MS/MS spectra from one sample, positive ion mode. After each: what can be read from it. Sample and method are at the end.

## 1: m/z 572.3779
79.054 ... 41 <C6H7+>
81.071 ... 43
91.056 ... 42
93.069 ... 53 <C7H9+>
95.085 ... 43 <C7H11+>
105.069 ... 45 <C8H9+>
107.085 ... 83 <C8H11+>
117.069 ... 52 <C9H9+>
119.090 ... 53
121.100 ... 61
125.098 ... 58
133.101 ... 82
135.079 ... 39 <C9H11O+>
135.118 ... 40
145.099 ... 100 <C11H13+>
147.081 ... 51
147.115 ... 45
149.098 ... 36
157.100 ... 41 <C12H13+>
161.128 ... 43
167.072 ... 63 <C12H9N+•>
183.118 ... 36
The ion is C30H54NO9+. (p = 0.91). It comes off at 2.8 min.

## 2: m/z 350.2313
119.084 ... 4 <C9H11+>
123.116 ... 6 <C9H15+>
147.078 ... 7
163.074 ... 3
175.147 ... 5 <C13H19+ (C7H13NO4 lost)>
201.090 ... 2
201.125 ... 4 <C14H17O+ (C6H15NO3 lost)>
219.101 ... 5
231.101 ... 3
259.132 ... 3
269.190 ... 4
287.199 ... 4 <C19H27O2+ (CH5NO2 lost)>
297.183 ... 21 <C20H25O2+ (2 H2O + NH3 lost)>
298.190 ... 2
315.193 ... 25 <C20H27O3+ (H2O + NH3 lost)>
316.197 ... 5
333.204 ... 100 <C20H29O4+ (NH3 lost)>
333.255 ... 3
334.209 ... 17
C20H32NO4+; most likely C20H28O4 as [M+NH4]+. No structure assigned. (p = 0.97). It comes off at 2.8 min.

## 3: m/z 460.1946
128.119 ... 7
137.059 ... 22 <C8H9O2+>
161.059 ... 31 <C10H9O2+>
171.062 ... 3
199.075 ... 6
291.101 ... 42
292.104 ... 6
323.127 ... 100 <C23H17NO+•>
324.128 ... 15
351.124 ... 4
383.148 ... 45 <C22H23O6+ (C2H7NO2 lost)>
384.149 ... 7
The ion is C24H30NO8+. (p = 1.00). It comes off at 2.8 min.

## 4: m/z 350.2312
105.069 ... 2
119.084 ... 3
123.116 ... 8 <C9H15+>
147.080 ... 7 <C10H11O+>
163.076 ... 3
175.147 ... 5 <C13H19+ (C7H13NO4 lost)>
177.054 ... 3
201.129 ... 4
219.101 ... 7 <C13H15O3+ (C7H17NO lost)>
231.101 ... 3
259.131 ... 2
269.190 ... 6
287.199 ... 3
297.184 ... 25 <C20H25O2+ (2 H2O + NH3 lost)>
298.188 ... 3
315.194 ... 26 <C20H27O3+ (H2O + NH3 lost)>
316.201 ... 3
333.205 ... 100 <C20H29O4+ (NH3 lost)>
334.210 ... 18
C20H32NO4+; most likely C20H28O4 as [M+NH4]+. No structure assigned. (p = 0.98). It comes off at 2.9 min.

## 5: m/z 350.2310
109.100 ... 2
119.083 ... 3
123.117 ... 4 <C9H15+>
147.080 ... 8 <C10H11O+>
175.147 ... 4 <C13H19+ (C7H13NO4 lost)>
177.054 ... 2
201.128 ... 3
219.101 ... 6
231.098 ... 4
259.130 ... 2
269.187 ... 5 <C19H25O+ (CH7NO3 lost)>
287.198 ... 3
297.184 ... 23
298.185 ... 3
315.194 ... 25 <C20H27O3+ (H2O + NH3 lost)>
316.200 ... 4
333.205 ... 100 <C20H29O4+ (NH3 lost)>
334.208 ... 15
C20H32NO4+; most likely C20H28O4 as [M+NH4]+. No structure assigned. (p = 0.98). It comes off at 2.9 min.

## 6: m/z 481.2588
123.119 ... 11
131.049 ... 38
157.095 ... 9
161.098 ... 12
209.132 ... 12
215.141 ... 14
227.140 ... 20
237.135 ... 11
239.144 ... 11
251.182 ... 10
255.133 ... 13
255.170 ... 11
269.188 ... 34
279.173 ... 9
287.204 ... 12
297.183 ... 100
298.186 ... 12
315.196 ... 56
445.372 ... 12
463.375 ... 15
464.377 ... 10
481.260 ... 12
Unassigned. It comes off at 2.9 min.

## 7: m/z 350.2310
119.087 ... 3
123.117 ... 7
147.080 ... 8 <C10H11O+>
163.076 ... 2
175.148 ... 5
201.127 ... 6
219.100 ... 6 <C13H15O3+ (C7H17NO lost)>
231.100 ... 5
269.191 ... 8
287.199 ... 4 <C19H27O2+ (CH5NO2 lost)>
297.184 ... 25 <C20H25O2+ (2 H2O + NH3 lost)>
298.190 ... 3
315.193 ... 22 <C20H27O3+ (H2O + NH3 lost)>
316.200 ... 3
333.205 ... 100 <C20H29O4+ (NH3 lost)>
334.208 ... 15
C20H32NO4+; most likely C20H28O4 as [M+NH4]+. No structure assigned. (p = 0.97). It comes off at 2.9 min.

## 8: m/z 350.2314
109.100 ... 2
119.086 ... 2
123.116 ... 7 <C9H15+>
147.079 ... 6 <C10H11O+>
175.147 ... 5 <C13H19+ (C7H13NO4 lost)>
201.128 ... 4
219.102 ... 6
231.102 ... 3
269.189 ... 5 <C19H25O+ (CH7NO3 lost)>
287.197 ... 3
297.184 ... 25 <C20H25O2+ (2 H2O + NH3 lost)>
298.185 ... 4
315.194 ... 24 <C20H27O3+ (H2O + NH3 lost)>
316.196 ... 3
333.205 ... 100 <C20H29O4+ (NH3 lost)>
334.208 ... 16
C20H32NO4+; most likely C20H28O4 as [M+NH4]+. No structure assigned. (p = 0.98). It comes off at 2.9 min.

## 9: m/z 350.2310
119.084 ... 2
123.115 ... 5 <C9H15+>
147.080 ... 6 <C10H11O+>
175.148 ... 3
201.090 ... 2
201.126 ... 4
219.100 ... 6 <C13H15O3+ (C7H17NO lost)>
231.103 ... 4
259.131 ... 2
269.189 ... 6 <C19H25O+ (CH7NO3 lost)>
287.198 ... 2
297.184 ... 20 <C20H25O2+ (2 H2O + NH3 lost)>
298.190 ... 4
315.193 ... 22 <C20H27O3+ (H2O + NH3 lost)>
316.199 ... 3
333.205 ... 100 <C20H29O4+ (NH3 lost)>
334.208 ... 14
C20H32NO4+; most likely C20H28O4 as [M+NH4]+. No structure assigned. (p = 0.98). It comes off at 2.9 min.

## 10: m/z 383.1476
137.058 ... 50 <C8H9O2+>
138.060 ... 4
161.059 ... 55 <C10H9O2+>
162.065 ... 5
199.075 ... 21
200.080 ... 3
231.075 ... 4
259.074 ... 10
260.086 ... 3
263.104 ... 7 <C18H15O2+ (C4H8O4 lost)>
287.234 ... 3
291.100 ... 100 <C19H15O3+ (C3H8O3 lost)>
292.104 ... 21
295.129 ... 4 <C19H19O3+ (C3H4O3 lost)>
305.246 ... 10
315.194 ... 17
316.199 ... 6
323.127 ... 66 <C20H19O4+ (C2H4O2 lost)>
324.130 ... 6
347.221 ... 7
348.217 ... 3
351.118 ... 15 <C21H19O5+ (CH4O lost)>
The ion is C22H23O6+. Class: 2-arylbenzofuran flavonoids. (p = 0.99). It comes off at 3.0 min.

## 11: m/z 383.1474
133.063 ... 4
137.059 ... 59 <C8H9O2+>
138.063 ... 4
161.059 ... 52 <C10H9O2+>
162.067 ... 4
199.074 ... 26 <C13H11O2+ (C9H12O4 lost)>
231.082 ... 6
259.073 ... 10
260.077 ... 8
263.109 ... 10
287.199 ... 4
287.237 ... 3
291.100 ... 100 <C19H15O3+ (C3H8O3 lost)>
292.105 ... 20
305.246 ... 9
315.195 ... 13
316.198 ... 7
323.127 ... 57 <C20H19O4+ (C2H4O2 lost)>
324.127 ... 8
347.220 ... 4
351.121 ... 13 <C21H19O5+ (CH4O lost)>
383.149 ... 6 <precursor>
The ion is C22H23O6+. Class: 2-arylbenzofuran flavonoids. (p = 0.99). It comes off at 3.0 min.

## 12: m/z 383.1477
109.065 ... 3
133.068 ... 3
137.059 ... 40 <C8H9O2+>
161.059 ... 52 <C10H9O2+>
162.065 ... 6
199.074 ... 20 <C13H11O2+ (C9H12O4 lost)>
231.079 ... 3
259.073 ... 7
260.082 ... 5
263.105 ... 9 <C18H15O2+ (C4H8O4 lost)>
269.222 ... 4
291.100 ... 100 <C19H15O3+ (C3H8O3 lost)>
292.107 ... 20 <C19H16O3+•>
295.129 ... 4 <C19H19O3+ (C3H4O3 lost)>
305.246 ... 12
315.193 ... 14
316.197 ... 10
323.127 ... 70 <C20H19O4+ (C2H4O2 lost)>
324.127 ... 9
347.221 ... 8
351.120 ... 11 <C21H19O5+ (CH4O lost)>
383.147 ... 6 <precursor>
The ion is C22H23O6+. Class: 2-arylbenzofuran flavonoids. (p = 0.99). It comes off at 3.0 min.

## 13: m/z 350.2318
119.085 ... 3
123.117 ... 6 <C9H15+>
147.079 ... 8 <C10H11O+>
175.147 ... 5 <C13H19+ (C7H13NO4 lost)>
201.128 ... 3
219.100 ... 6 <C13H15O3+ (C7H17NO lost)>
231.102 ... 4
259.131 ... 2
269.189 ... 6 <C19H25O+ (CH7NO3 lost)>
287.197 ... 3
297.184 ... 24
298.187 ... 3
315.194 ... 22 <C20H27O3+ (H2O + NH3 lost)>
316.197 ... 3
333.205 ... 100 <C20H29O4+ (NH3 lost)>
334.208 ... 16
C20H32NO4+; most likely C20H28O4 as [M+NH4]+. No structure assigned. (p = 0.98). It comes off at 3.0 min.

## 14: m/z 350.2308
119.084 ... 4
123.115 ... 4 <C9H15+>
147.080 ... 8 <C10H11O+>
175.147 ... 5 <C13H19+ (C7H13NO4 lost)>
201.126 ... 4 <C14H17O+ (C6H15NO3 lost)>
219.101 ... 5
231.099 ... 2
269.189 ... 6 <C19H25O+ (CH7NO3 lost)>
287.198 ... 3
297.184 ... 21
298.189 ... 4
315.194 ... 21 <C20H27O3+ (H2O + NH3 lost)>
316.198 ... 4
333.205 ... 100 <C20H29O4+ (NH3 lost)>
334.208 ... 15
C20H32NO4+; most likely C20H28O4 as [M+NH4]+. No structure assigned. (p = 0.98). It comes off at 3.0 min.

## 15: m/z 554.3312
79.057 ... 15
91.052 ... 15
95.048 ... 15 <C6H7O+>
107.084 ... 32 <C8H11+>
109.063 ... 15 <C7H9O+>
119.085 ... 17 <C9H11+>
125.096 ... 16 <C8H13O+>
133.101 ... 18
145.102 ... 15
147.116 ... 18
149.095 ... 16 <C10H13O+>
151.076 ... 16
151.111 ... 18 <C10H15O+>
165.090 ... 69 <C10H13O2+>
175.112 ... 19
177.091 ... 24
179.106 ... 23 <C11H15O2+>
203.106 ... 29 <C13H15O2+>
205.127 ... 25
221.116 ... 100 <C13H17O3+>
231.135 ... 17 <C15H19O2+>
243.136 ... 30 <C16H19O2+>
C29H48NO9+; most likely C29H44O9 as [M+NH4]+. No structure assigned. (p = 0.90). It comes off at 3.1 min.

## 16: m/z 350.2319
113.059 ... 2
119.085 ... 3
123.116 ... 6 <C9H15+>
147.079 ... 6 <C10H11O+>
175.147 ... 4 <C13H19+ (C7H13NO4 lost)>
177.052 ... 2
201.126 ... 3
219.101 ... 6 <C13H15O3+ (C7H17NO lost)>
231.101 ... 3
269.188 ... 6 <C19H25O+ (CH7NO3 lost)>
287.197 ... 2
297.184 ... 22 <C20H25O2+ (2 H2O + NH3 lost)>
298.187 ... 3
315.195 ... 21
316.196 ... 3
333.204 ... 100 <C20H29O4+ (NH3 lost)>
334.208 ... 16
C20H32NO4+; most likely C20H28O4 as [M+NH4]+. No structure assigned. (p = 0.98). It comes off at 3.3 min.

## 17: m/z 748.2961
131.049 ... 7 <C9H7O+>
145.028 ... 8 <C9H5O2+>
161.060 ... 10
163.074 ... 13 <C10H11O2+>
177.054 ... 100 <C10H9O3+>
178.057 ... 7
375.198 ... 14 <C18H31O8+>
395.149 ... 4
519.199 ... 4
589.206 ... 5
C40H46NO13+; most likely C40H42O13 as [M+NH4]+. No structure assigned. (p = 0.97). It comes off at 3.6 min.
Chance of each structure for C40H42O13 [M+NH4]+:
Erythro-carolignan E, COc1cc(C=CC(=O)OCCCc2ccc(OC(COC(=O)C=Cc3ccc(O)c(OC)c3)C(O)c3ccc(O)c(OC)c3)c(OC)c2)ccc1O (0.49)
COc1ccc(C(O)C(COC(=O)C=Cc2ccc(O)c(OC)c2)Oc2ccc(CCCOC(=O)C=Cc3ccc(O)c(OC)c3)cc2OC)cc1O (0.04)
other (0.47)

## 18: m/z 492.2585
161.094 ... 2
191.105 ... 4
249.162 ... 4
267.173 ... 4 <C19H23O+>
285.185 ... 4
295.166 ... 4 <C20H23O2+ (C6H15NO6 lost)>
313.182 ... 13 <C13H29O8+ (C13H9N lost)>
327.187 ... 2
355.190 ... 51 <C25H25NO+•>
356.192 ... 7
373.200 ... 51 <C22H29O5+ (C4H9NO3 lost)>
374.199 ... 6
391.207 ... 4
415.210 ... 100 <C24H31O6+ (C2H7NO2 lost)>
416.212 ... 15
475.234 ... 7
The ion is C26H38NO8+. (p = 0.97). It comes off at 3.6 min.

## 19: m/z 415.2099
83.049 ... 4
107.087 ... 8
111.043 ... 8 <C6H7O2+>
119.085 ... 100 <C9H11+>
120.090 ... 6
125.097 ... 4
135.080 ... 33 <C9H11O+>
136.084 ... 4
137.095 ... 4
161.095 ... 5 <C11H13O+>
171.117 ... 4
229.148 ... 4
267.175 ... 10
281.138 ... 8
285.186 ... 5
295.171 ... 7
313.178 ... 6 <C20H25O3+ (C4H6O3 lost)>
355.189 ... 47 <C22H27O4+ (C2H4O2 lost)>
356.191 ... 7
373.200 ... 43
374.208 ... 6
415.212 ... 28 <precursor>
The ion is C24H31O6+. (p = 0.95). It comes off at 3.8 min.

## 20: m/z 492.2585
249.163 ... 3
267.173 ... 3
295.168 ... 5 <C20H23O2+ (C6H15NO6 lost)>
313.179 ... 10 <C20H25O3+ (C6H13NO5 lost)>
355.189 ... 39 <C22H27O4+ (C4H11NO4 lost)>
355.237 ... 2
356.190 ... 5
373.198 ... 38 <C22H29O5+ (C4H9NO3 lost)>
374.203 ... 7
415.210 ... 100 <C24H31O6+ (C2H7NO2 lost)>
416.213 ... 16
475.226 ... 7 <C26H35O8+ (NH3 lost)>
C26H38NO8+; most likely C26H34O8 as [M+NH4]+. No structure assigned. (p = 0.97). It comes off at 3.9 min.

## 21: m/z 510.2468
177.091 ... 3
215.103 ... 2
217.119 ... 2
265.160 ... 2
283.167 ... 8 <C19H23O2+>
293.147 ... 2
311.164 ... 28
312.168 ... 3
329.174 ... 65 <C23H23NO+•>
330.178 ... 8
353.175 ... 3
371.184 ... 100 <C22H27O5+ (C7H9NO2 lost)>
372.187 ... 16
The ion is C29H36NO7+. (p = 0.97). It comes off at 4.0 min.

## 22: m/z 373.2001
123.045 ... 7
161.097 ... 6
173.096 ... 11 <C12H13O+>
187.110 ... 7 <C13H15O+ (C9H14O4 lost)>
189.091 ... 9 <C12H13O2+ (C10H16O3 lost)>
199.111 ... 10 <C14H15O+ (C8H14O4 lost)>
211.112 ... 7
217.122 ... 9
225.126 ... 9 <C16H17O+ (C6H12O4 lost)>
249.161 ... 6 <C19H21+ (C3H8O5 lost)>
267.175 ... 25
269.267 ... 6
277.160 ... 9
285.182 ... 11 <C19H25O2+ (C3H4O3 lost)>
295.168 ... 88 <C20H23O2+ (C2H6O3 lost)>
296.171 ... 15
313.178 ... 100 <C20H25O3+ (C2H4O2 lost)>
314.180 ... 18
337.180 ... 9
355.187 ... 50 <C22H27O4+ (H2O lost)>
356.191 ... 8
373.197 ... 25 <precursor>
The ion is C22H29O5+. (p = 1.00). It comes off at 4.1 min.

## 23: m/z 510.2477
265.159 ... 3
283.169 ... 7
311.163 ... 29 <C20H23O3+ (C9H13NO4 lost)>
312.166 ... 4
329.174 ... 58 <C20H25O4+ (C9H11NO3 lost)>
330.177 ... 7
371.185 ... 100 <C25H25NO2+•>
372.187 ... 14
The ion is C29H36NO7+. (p = 0.97). It comes off at 4.1 min.

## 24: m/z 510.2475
265.159 ... 4
283.169 ... 6 <C19H23O2+>
311.164 ... 31 <C23H21N+•>
312.168 ... 4
329.174 ... 62 <C20H25O4+ (C9H11NO3 lost)>
330.177 ... 8
371.184 ... 100
372.187 ... 15
The ion is C29H36NO7+. (p = 0.97). It comes off at 4.2 min.

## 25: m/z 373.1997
135.082 ... 10
137.096 ... 7 <C9H13O+>
161.096 ... 6 <C11H13O+>
173.097 ... 8
187.109 ... 7
199.111 ... 9 <C14H15O+ (C8H14O4 lost)>
225.124 ... 9 <C16H17O+ (C6H12O4 lost)>
253.120 ... 11 <C17H17O2+ (C5H12O3 lost)>
267.173 ... 25 <C19H23O+ (C3H6O4 lost)>
277.156 ... 14 <C20H21O+ (C2H8O4 lost)>
285.184 ... 13 <C19H25O2+ (C3H4O3 lost)>
295.168 ... 87 <C20H23O2+ (C2H6O3 lost)>
296.175 ... 13 <C20H24O2+•>
312.168 ... 6
313.178 ... 100 <C20H25O3+ (C2H4O2 lost)>
314.179 ... 13
319.180 ... 7
330.174 ... 7
337.176 ... 10 <C22H25O3+ (2 H2O lost)>
355.189 ... 55 <C22H27O4+ (H2O lost)>
356.190 ... 6
373.195 ... 22 <precursor>
The ion is C22H29O5+. (p = 1.00). It comes off at 4.2 min.

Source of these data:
Organism or sample type: Euphorbia lagascae
Instrument: maXis
Material: whole plant, pooled specimens
Extract: ethyl acetate then acetonitrile
Method: LC-MS/MS reverse phase C18, ESI positive, qTOF maXis II
Setting: botanical garden greenhouse
Study: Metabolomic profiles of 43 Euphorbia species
Keywords: Euphorbia, LC-MS
